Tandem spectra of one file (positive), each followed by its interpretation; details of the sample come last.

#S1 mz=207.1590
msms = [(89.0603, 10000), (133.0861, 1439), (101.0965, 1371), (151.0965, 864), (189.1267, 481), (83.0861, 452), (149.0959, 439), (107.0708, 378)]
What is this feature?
The ion is C10H23O4+. Likely class: Organooxygen compounds. Confidence 1.00. Eluted at 5.2 min.
Assigned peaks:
- 151.0965 C6H15O4+
- 133.0861 C6H13O3+
- 101.0965 C6H13O+
- 89.0603 C4H9O2+
- 83.0861 C6H11+

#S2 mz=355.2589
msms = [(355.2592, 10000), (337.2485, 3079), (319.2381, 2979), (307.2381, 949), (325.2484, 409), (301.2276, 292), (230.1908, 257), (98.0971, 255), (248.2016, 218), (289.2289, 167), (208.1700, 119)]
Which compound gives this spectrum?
The ion is C19H35N2O4+. Possibly formed in the source. Confidence 1.00. Eluted at 4.9 min.
Assigned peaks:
- 355.2592 precursor
- 337.2485 C19H33N2O3+
- 325.2484 C18H33N2O3+
- 319.2381 C19H31N2O2+
- 307.2381 C18H31N2O2+
- 301.2276 C19H29N2O+
- 289.2289 C18H29N2O+
- 248.2016 C16H26NO+
- 230.1908 C16H24N+
- 98.0971 C6H12N+

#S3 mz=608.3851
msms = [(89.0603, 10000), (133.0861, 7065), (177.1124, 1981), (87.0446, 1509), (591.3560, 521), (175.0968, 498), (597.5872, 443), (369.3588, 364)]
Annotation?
Formula C26H54O14, ion [M+NH4]+. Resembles HO-PEG13-OH (OCCOCCOCCOCCOCCOCCOCCOCCOCCOCCOCCOCCOCCO) but not peak for peak; possibly an isomer. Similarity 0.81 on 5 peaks. Eluted at 4.5 min.
Assigned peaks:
- 177.1124 C8H17O4+
- 133.0861 C6H13O3+
- 89.0603 C4H9O2+
- 87.0446 C4H7O2+

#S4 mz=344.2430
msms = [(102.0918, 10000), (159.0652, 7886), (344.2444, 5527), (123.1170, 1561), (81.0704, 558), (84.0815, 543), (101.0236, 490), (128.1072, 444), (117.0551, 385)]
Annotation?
C18H34NO5+; most likely C18H33NO5 as [M+H]+. No structure assigned. Confidence 0.75. Eluted at 4.9 min.
Assigned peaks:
- 344.2444 precursor
- 159.0652 C7H11O4+
- 128.1072 C7H14NO+
- 123.1170 C9H15+
- 102.0918 C5H12NO+
- 101.0236 C4H5O3+
- 84.0815 C5H10N+
- 81.0704 C6H9+

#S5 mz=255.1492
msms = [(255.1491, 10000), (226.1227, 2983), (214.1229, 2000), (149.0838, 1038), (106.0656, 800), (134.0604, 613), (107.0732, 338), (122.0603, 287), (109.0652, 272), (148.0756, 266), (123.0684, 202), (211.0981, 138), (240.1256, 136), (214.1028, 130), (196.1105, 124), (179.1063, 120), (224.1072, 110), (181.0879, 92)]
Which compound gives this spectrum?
The ion is C16H19N2O+. Confidence 1.00. Eluted at 5.1 min.
Assigned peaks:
- 255.1491 precursor
- 226.1227 C15H16NO+
- 214.1229 C14H16NO+
- 149.0838 C9H11NO+•
- 148.0756 C9H10NO+
- 134.0604 C8H8NO+
- 122.0603 C7H8NO+
- 109.0652 C7H9O+
- 107.0732 C7H9N+•
- 106.0656 C7H8N+

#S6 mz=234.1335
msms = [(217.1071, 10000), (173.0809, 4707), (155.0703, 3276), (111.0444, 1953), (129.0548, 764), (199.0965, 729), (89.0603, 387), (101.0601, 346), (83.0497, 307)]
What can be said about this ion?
The ion is C10H20NO5+. Confidence 1.00. Eluted at 4.6 min.
Assigned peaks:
- 217.1071 C10H17O5+
- 199.0965 C10H15O4+
- 173.0809 C8H13O4+
- 155.0703 C8H11O3+
- 129.0548 C6H9O3+
- 111.0444 C6H7O2+

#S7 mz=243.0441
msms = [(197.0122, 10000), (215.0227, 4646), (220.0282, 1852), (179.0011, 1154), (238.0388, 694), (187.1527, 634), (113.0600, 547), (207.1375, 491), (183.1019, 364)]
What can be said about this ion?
No confident match or formula. Eluted at 5.1 min.

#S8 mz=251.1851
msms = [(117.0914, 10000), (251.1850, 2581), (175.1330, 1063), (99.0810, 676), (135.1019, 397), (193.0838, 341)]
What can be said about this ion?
C12H27O5+; most likely C12H26O5 as [M+H]+. No structure assigned. Likely class: Organooxygen compounds. Confidence 1.00. Eluted at 4.6 min.
Chance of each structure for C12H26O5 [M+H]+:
- CC(O)COCC(C)OC(C)COCC(C)O (29%)
- Tetrapropylene glycol, CC(O)COC(C)COC(C)COC(C)CO (18%)
- CC(O)COC(C)COCC(C)OCC(C)O (17%)
- 1-[2-[2-(2-hydroxypropoxy)propoxy]propoxy]propan-2-ol, CC(O)COCC(C)OCC(C)OCC(C)O (9%)
- 3-[3-[3-(3-hydroxypropoxy)propoxy]propoxy]propan-1-ol, OCCCOCCCOCCCOCCCO (9%)
- something else (18%)
Assigned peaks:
- 251.1850 precursor
- 175.1330 C9H19O3+
- 117.0914 C6H13O2+
- 99.0810 C6H11O+

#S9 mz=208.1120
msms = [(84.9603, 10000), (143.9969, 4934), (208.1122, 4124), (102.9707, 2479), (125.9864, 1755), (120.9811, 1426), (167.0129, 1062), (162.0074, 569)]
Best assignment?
Unassigned. Eluted at 5.5 min.

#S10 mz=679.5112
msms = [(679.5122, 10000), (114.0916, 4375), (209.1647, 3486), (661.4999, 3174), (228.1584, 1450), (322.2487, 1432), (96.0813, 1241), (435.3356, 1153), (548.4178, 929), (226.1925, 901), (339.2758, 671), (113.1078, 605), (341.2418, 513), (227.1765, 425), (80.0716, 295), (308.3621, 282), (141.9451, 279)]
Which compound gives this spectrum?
The ion is C36H67N6O6+. Likely class: Lactams. Confidence 0.90. Eluted at 5.2 min.
Assigned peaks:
- 679.5122 precursor
- 548.4178 C30H54N5O4+
- 435.3356 C26H45NO4+•
- 339.2758 C18H35N4O2+
- 227.1765 C12H23N2O2+
- 226.1925 C12H24N3O+
- 209.1647 C12H21N2O+
- 114.0916 C6H12NO+
- 113.1078 C6H13N2+
- 96.0813 C6H10N+

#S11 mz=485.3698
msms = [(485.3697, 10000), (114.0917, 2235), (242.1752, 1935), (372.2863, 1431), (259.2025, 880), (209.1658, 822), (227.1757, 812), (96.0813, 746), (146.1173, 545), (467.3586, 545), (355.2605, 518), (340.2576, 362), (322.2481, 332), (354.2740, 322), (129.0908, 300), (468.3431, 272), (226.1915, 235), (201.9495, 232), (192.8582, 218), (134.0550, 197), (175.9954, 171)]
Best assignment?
C25H49N4O5+; most likely C25H48N4O5 as [M+H]+. No structure assigned. Likely class: Carboxylic acids and derivatives. Confidence 0.99. Eluted at 4.7 min.
Chance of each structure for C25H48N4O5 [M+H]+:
- COC(=O)CCCCCNC(=O)CCCCCNC(=O)CCCCCNC(=O)CCCCCN (in silico) (21%)
- something else (79%)
Assigned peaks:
- 485.3697 precursor
- 468.3431 C25H46N3O5+
- 372.2863 C19H38N3O4+
- 355.2605 C19H35N2O4+
- 259.2025 C13H27N2O3+
- 242.1752 C13H24NO3+
- 227.1757 C12H23N2O2+
- 226.1915 C12H24N3O+
- 209.1658 C12H21N2O+
- 146.1173 C7H16NO2+
- 129.0908 C7H13O2+
- 114.0917 C6H12NO+
- 96.0813 C6H10N+

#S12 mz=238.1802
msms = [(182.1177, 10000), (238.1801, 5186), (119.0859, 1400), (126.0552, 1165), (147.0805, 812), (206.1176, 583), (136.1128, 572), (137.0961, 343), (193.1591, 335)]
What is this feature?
C14H24NO2+; most likely C14H23NO2 as [M+H]+. No structure assigned. Confidence 0.92. Eluted at 5.1 min.
Assigned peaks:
- 238.1801 precursor
- 182.1177 C10H16NO2+
- 136.1128 C9H14N+
- 126.0552 C6H8NO2+
- 119.0859 C9H11+

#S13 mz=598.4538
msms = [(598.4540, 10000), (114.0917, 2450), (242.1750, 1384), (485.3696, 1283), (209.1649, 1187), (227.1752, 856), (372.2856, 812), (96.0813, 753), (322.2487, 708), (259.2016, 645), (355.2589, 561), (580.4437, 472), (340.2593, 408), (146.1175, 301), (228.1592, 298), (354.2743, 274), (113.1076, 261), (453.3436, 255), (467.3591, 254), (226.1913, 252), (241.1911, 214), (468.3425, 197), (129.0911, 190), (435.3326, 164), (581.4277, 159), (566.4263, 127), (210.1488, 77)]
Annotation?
C31H60N5O6+; most likely C31H59N5O6 as [M+H]+. No structure assigned. Confidence 0.99. Eluted at 5.0 min.
Chance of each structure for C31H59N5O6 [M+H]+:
- COC(=O)CCCCCNC(=O)CCCCCNC(=O)CCCCCNC(=O)CCCCCNC(=O)CCCCCN (in silico) (18%)
- something else (82%)
Assigned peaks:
- 598.4540 precursor
- 581.4277 C31H57N4O6+
- 580.4437 C31H58N5O5+
- 485.3696 C25H49N4O5+
- 467.3591 C25H47N4O4+
- 453.3436 C24H45N4O4+
- 372.2856 C19H38N3O4+
- 355.2589 C17H33N5O3+•
- 340.2593 C18H34N3O3+
- 322.2487 C18H32N3O2+
- 259.2016 C13H27N2O3+
- 242.1750 C13H24NO3+
- 241.1911 C13H25N2O2+
- 228.1592 C12H22NO3+
- 227.1752 C12H23N2O2+
- 226.1913 C12H24N3O+
- 209.1649 C12H21N2O+
- 146.1175 C7H16NO2+
- 129.0911 C7H13O2+
- 114.0917 C6H12NO+
- 113.1076 C6H13N2+
- 96.0813 C6H10N+

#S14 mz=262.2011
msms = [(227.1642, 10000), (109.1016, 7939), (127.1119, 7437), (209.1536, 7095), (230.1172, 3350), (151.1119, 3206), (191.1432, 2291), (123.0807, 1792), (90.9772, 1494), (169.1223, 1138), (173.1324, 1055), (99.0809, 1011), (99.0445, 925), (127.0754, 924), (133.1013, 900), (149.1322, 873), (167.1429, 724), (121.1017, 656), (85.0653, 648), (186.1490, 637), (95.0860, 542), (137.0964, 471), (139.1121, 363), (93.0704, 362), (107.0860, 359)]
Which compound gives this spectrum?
C13H28NO4+; most likely C13H24O4 as [M+NH4]+. No structure assigned. Confidence 0.97. Eluted at 4.7 min.
Chance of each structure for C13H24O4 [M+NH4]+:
- CC(=O)CCC(O)C1(C)CCC(C(C)(C)O)O1 (11%)
- something else (89%)
Assigned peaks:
- 227.1642 C13H23O3+
- 209.1536 C13H21O2+
- 191.1432 C13H19O+
- 186.1490 C10H20NO2+
- 173.1324 C13H17+
- 169.1223 C10H17O2+
- 167.1429 C11H19O+
- 151.1119 C10H15O+
- 149.1322 C11H17+
- 137.0964 C9H13O+
- 133.1013 C10H13+
- 127.1119 C8H15O+
- 127.0754 C7H11O2+
- 123.0807 C8H11O+
- 121.1017 C9H13+
- 109.1016 C8H13+
- 99.0809 C6H11O+
- 99.0445 C5H7O2+
- 95.0860 C7H11+
- 85.0653 C5H9O+

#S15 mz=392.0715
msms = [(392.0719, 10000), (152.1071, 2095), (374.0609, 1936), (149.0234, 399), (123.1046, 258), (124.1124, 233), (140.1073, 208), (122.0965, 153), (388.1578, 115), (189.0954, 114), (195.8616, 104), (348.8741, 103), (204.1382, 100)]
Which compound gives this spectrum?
Ion C18H19NO5PS+; neutral C18H18NO5PS, RDBE 11; structure open. Eluted at 4.8 min.
Assigned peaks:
- 392.0719 precursor
- 374.0609 C18H17NO4PS+
- 152.1071 C9H14NO+
- 140.1073 C8H14NO+
- 124.1124 C8H14N+
- 122.0965 C8H12N+

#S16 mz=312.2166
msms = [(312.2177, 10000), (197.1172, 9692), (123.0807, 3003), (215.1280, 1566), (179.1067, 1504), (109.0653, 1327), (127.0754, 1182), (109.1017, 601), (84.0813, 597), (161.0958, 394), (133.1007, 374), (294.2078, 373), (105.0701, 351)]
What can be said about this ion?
Best ion formula, uncertain: C17H30NO4+. Confidence 0.83. Eluted at 5.0 min.
Assigned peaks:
- 312.2177 precursor
- 215.1280 C11H19O4+
- 197.1172 C11H17O3+
- 179.1067 C11H15O2+
- 161.0958 C11H13O+
- 127.0754 C7H11O2+
- 123.0807 C8H11O+
- 109.1017 C8H13+
- 109.0653 C7H9O+
- 84.0813 C5H10N+

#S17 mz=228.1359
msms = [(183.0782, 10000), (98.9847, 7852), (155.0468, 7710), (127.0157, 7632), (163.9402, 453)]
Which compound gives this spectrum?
C8H23NO4P+; most likely C8H19O4P as [M+NH4]+. No structure assigned. Likely class: Organic phosphoric acids and derivatives. Confidence 0.97. Eluted at 5.4 min.
Chance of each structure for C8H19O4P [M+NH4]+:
- butyl diethyl phosphate, CCCCOP(=O)(OCC)OCC (40%)
- diethyl 2-methylpropyl phosphate, CCOP(=O)(OCC)OCC(C)C (3%)
- something else (57%)
Assigned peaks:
- 183.0782 C6H16O4P+
- 155.0468 C4H12O4P+
- 127.0157 C2H8O4P+
- 98.9847 H4O4P+

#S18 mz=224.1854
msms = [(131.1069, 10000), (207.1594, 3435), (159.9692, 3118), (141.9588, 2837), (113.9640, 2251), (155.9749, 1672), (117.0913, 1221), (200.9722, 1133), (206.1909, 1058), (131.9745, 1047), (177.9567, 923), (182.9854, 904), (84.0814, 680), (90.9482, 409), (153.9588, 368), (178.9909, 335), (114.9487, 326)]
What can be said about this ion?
C10H26NO4+; most likely C10H22O4 as [M+NH4]+. No structure assigned. Confidence 0.98. Eluted at 4.5 min.
Chance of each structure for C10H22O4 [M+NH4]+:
- COCC(C)OCC(C)OCC(C)O (14%)
- 3-[3-(3-methoxypropoxy)propoxy]propan-1-ol, COCCCOCCCOCCCO (5%)
- something else (81%)
Assigned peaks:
- 207.1594 C10H23O4+
- 131.1069 C7H15O2+
- 117.0913 C6H13O2+

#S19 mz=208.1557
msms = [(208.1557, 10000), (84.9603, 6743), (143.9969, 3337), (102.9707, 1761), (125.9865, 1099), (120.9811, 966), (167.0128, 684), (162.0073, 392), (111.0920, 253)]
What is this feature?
Unassigned. Eluted at 4.8 min.

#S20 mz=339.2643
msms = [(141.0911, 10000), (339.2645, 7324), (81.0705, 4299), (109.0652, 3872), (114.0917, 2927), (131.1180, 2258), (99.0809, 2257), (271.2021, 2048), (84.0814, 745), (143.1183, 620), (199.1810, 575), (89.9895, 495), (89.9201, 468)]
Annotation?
C19H35N2O3+; most likely C19H34N2O3 as [M+H]+. No structure assigned. Confidence 0.85. Eluted at 5.1 min.
Assigned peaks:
- 339.2645 precursor
- 271.2021 C14H27N2O3+
- 199.1810 C11H23N2O+
- 143.1183 C7H15N2O+
- 141.0911 C8H13O2+
- 131.1180 C6H15N2O+
- 114.0917 C6H12NO+
- 109.0652 C7H9O+
- 99.0809 C6H11O+
- 84.0814 C5H10N+
- 81.0705 C6H9+

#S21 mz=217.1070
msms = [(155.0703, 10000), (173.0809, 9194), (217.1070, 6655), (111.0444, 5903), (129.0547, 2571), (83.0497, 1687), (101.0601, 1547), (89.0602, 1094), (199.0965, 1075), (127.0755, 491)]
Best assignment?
The ion is C10H17O5+. Confidence 0.99. Eluted at 4.4 min.
Assigned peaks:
- 217.1070 precursor
- 199.0965 C10H15O4+
- 173.0809 C8H13O4+
- 155.0703 C8H11O3+
- 129.0547 C6H9O3+
- 127.0755 C7H11O2+
- 111.0444 C6H7O2+
- 101.0601 C5H9O2+
- 89.0602 C4H9O2+
- 83.0497 C5H7O+

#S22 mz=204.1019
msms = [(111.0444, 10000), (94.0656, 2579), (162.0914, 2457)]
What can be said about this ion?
C12H14NO2+; most likely C12H13NO2 as [M+H]+. No structure assigned. Confidence 0.89. Eluted at 5.2 min.
Assigned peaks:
- 162.0914 C10H12NO+
- 111.0444 C6H7O2+
- 94.0656 C6H8N+

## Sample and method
Source given for the study: environmental samples
Mass spectrometer: Q Exactive
Preparation in this study: Solid-phase extraction (PPL) of seawater DOM; 2D-LC with first-dimension fractionation, then reversed-phase LC-MS/MS on Q Exactive, acidic and basic conditions.
Material: seawater dissolved organic matter
Setting: surface seawater, pier
Method: acidic mobile phase
Data set: 2D-DOM I
Tags: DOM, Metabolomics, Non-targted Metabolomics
